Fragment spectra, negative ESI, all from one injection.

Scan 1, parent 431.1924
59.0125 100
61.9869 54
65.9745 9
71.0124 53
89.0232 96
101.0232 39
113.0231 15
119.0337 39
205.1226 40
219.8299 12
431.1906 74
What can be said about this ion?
Ion formula C20H31O10-; adduct and structure open. (p = 0.99). Retention time: 2.2 min. Collision energy 30.
Peaks:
- 59.0125 C2H3O2-
- 71.0124 C3H3O2-
- 89.0232 C3H5O3-
- 101.0232 C4H5O3-
- 113.0231 C5H5O3-
- 119.0337 C4H7O4-
- 205.1226 C13H17O2-
- 431.1906 C20H31O10- (precursor)

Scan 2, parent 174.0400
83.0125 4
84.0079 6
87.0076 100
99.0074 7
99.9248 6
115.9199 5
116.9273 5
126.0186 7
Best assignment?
Tentative composition C6H8NO5-. (p = 0.67). Retention time: 2.1 min. Collision energy 30.
Peaks:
- 83.0125 C4H3O2- (loss of C2H5NO3)
- 84.0079 C3H2NO2- (loss of C3H6O3)
- 87.0076 C3H3O3- (loss of C3H5NO2)
- 99.0074 C4H3O3- (loss of C2H5NO2)
- 126.0186 C5H4NO3- (loss of CH4O2)

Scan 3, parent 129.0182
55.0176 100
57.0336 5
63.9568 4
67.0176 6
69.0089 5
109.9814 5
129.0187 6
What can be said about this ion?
Ion formula C5H5O4-; adduct and structure open. (p = 0.99). Retention time: 1.9 min. Collision energy 30.
Peaks:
- 55.0176 C3H3O- (loss of C2H2O3)
- 57.0336 C3H5O- (loss of C2O3)
- 67.0176 C4H3O- (loss of CH2O3)
- 129.0187 C5H5O4- (precursor)

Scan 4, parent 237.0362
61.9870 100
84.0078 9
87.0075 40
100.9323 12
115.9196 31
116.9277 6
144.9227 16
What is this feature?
Ion formula C6H9N2O8-; adduct and structure open. Likely class: Organooxygen compounds. (p = 0.96). Retention time: 2.2 min. Collision energy 30.
Peaks:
- 84.0078 C3H2NO2-
- 87.0075 C3H3O3-

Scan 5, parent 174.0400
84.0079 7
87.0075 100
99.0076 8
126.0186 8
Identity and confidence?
Tentative composition C6H8NO5-. (p = 0.67). Retention time: 2.2 min. Collision energy 30.
Peaks:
- 84.0079 C3H2NO2- (loss of C3H6O3)
- 87.0075 C3H3O3- (loss of C3H5NO2)
- 99.0076 C4H3O3- (loss of C2H5NO2)
- 126.0186 C5H4NO3- (loss of CH4O2)

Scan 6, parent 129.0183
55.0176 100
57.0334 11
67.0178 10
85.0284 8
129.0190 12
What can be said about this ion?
Ion formula C5H5O4-; adduct and structure open. (p = 0.99). Retention time: 1.9 min. Collision energy 30.
Peaks:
- 55.0176 C3H3O- (loss of C2H2O3)
- 57.0334 C3H5O- (loss of C2O3)
- 67.0178 C4H3O- (loss of CH2O3)
- 85.0284 C4H5O2- (loss of CO2)
- 129.0190 C5H5O4- (precursor)

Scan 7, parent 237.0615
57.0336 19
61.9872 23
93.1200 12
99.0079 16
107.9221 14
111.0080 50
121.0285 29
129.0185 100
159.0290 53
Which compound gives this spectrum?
Ion formula C8H13O8-; adduct and structure open. (p = 1.00). Retention time: 1.9 min. Collision energy 30.
Peaks:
- 57.0336 C3H5O-
- 99.0079 C4H3O3-
- 111.0080 C5H3O3-
- 121.0285 C7H5O2-
- 129.0185 C5H5O4-
- 159.0290 C6H7O5- (loss of C2H6O3)

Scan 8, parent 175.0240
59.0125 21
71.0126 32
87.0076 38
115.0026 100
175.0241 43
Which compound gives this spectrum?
Neutral formula C6H8O6 ([M-H]-); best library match Ascorbic acid, SMILES O=C1OC(C(O)CO)C(O)=C1O. Alternative with the same formula: OCC(O)c1oc(O)c(O)c1O. Compound class: Organoheterocyclic compounds / Dihydrofurans. Retention time: 1.9 min. Collision energy 30.
Peaks:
- 59.0125 C2H3O2-
- 71.0126 C3H3O2-
- 87.0076 C3H3O3- (loss of C3H4O3)
- 115.0026 C4H3O4- (loss of C2H4O2)
- 175.0241 C6H7O6- (precursor)

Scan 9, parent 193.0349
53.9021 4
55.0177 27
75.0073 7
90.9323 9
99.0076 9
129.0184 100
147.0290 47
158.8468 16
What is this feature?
Ion formula C6H9O7-; adduct and structure open. (p = 1.00). Retention time: 1.9 min. Collision energy 30.
Peaks:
- 55.0177 C3H3O-
- 75.0073 C2H3O3-
- 99.0076 C4H3O3- (loss of C2H6O4)
- 129.0184 C5H5O4- (loss of CH2O2 + H2O)
- 147.0290 C5H7O5- (loss of CH2O2)

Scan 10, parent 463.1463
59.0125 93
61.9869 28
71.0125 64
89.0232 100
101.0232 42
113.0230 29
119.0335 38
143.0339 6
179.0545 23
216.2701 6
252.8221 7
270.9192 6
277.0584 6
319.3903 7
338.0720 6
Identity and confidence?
Ion formula C19H27O13-; adduct and structure open. (p = 0.99). Retention time: 2.1 min. Collision energy 30.
Peaks:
- 59.0125 C2H3O2-
- 71.0125 C3H3O2-
- 89.0232 C3H5O3-
- 101.0232 C4H5O3-
- 113.0230 C5H5O3-
- 119.0335 C4H7O4-
- 143.0339 C6H7O4-
- 179.0545 C6H11O6-

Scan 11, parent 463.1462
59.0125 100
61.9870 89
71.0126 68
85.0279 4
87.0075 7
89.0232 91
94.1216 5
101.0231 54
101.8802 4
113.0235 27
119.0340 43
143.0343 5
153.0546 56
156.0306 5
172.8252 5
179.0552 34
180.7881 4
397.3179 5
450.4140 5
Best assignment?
Ion formula C19H27O13-; adduct and structure open. (p = 0.99). Retention time: 2.0 min. Collision energy 30.
Peaks:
- 59.0125 C2H3O2-
- 71.0126 C3H3O2-
- 85.0279 C4H5O2-
- 87.0075 C3H3O3-
- 89.0232 C3H5O3-
- 101.0231 C4H5O3-
- 113.0235 C5H5O3-
- 119.0340 C4H7O4-
- 143.0343 C6H7O4-
- 153.0546 C8H9O3-
- 179.0552 C6H11O6-

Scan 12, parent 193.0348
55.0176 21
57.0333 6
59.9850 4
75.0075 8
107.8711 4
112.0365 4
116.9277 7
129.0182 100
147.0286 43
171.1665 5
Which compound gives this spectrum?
Ion formula C6H9O7-; adduct and structure open. (p = 1.00). Retention time: 2.0 min. Collision energy 30.
Peaks:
- 55.0176 C3H3O-
- 57.0333 C3H5O-
- 75.0075 C2H3O3-
- 129.0182 C5H5O4- (loss of CH2O2 + H2O)
- 147.0286 C5H7O5- (loss of CH2O2)

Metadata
Sample origin: Arabidopsis thaliana
Instrument: Thermo Q Exactive HF hybrid Orbitrap
Sample: material: plant tissue; method: HILIC amide, negative mode
Dataset: Arabidopsis Nit1 knockout metabolomics
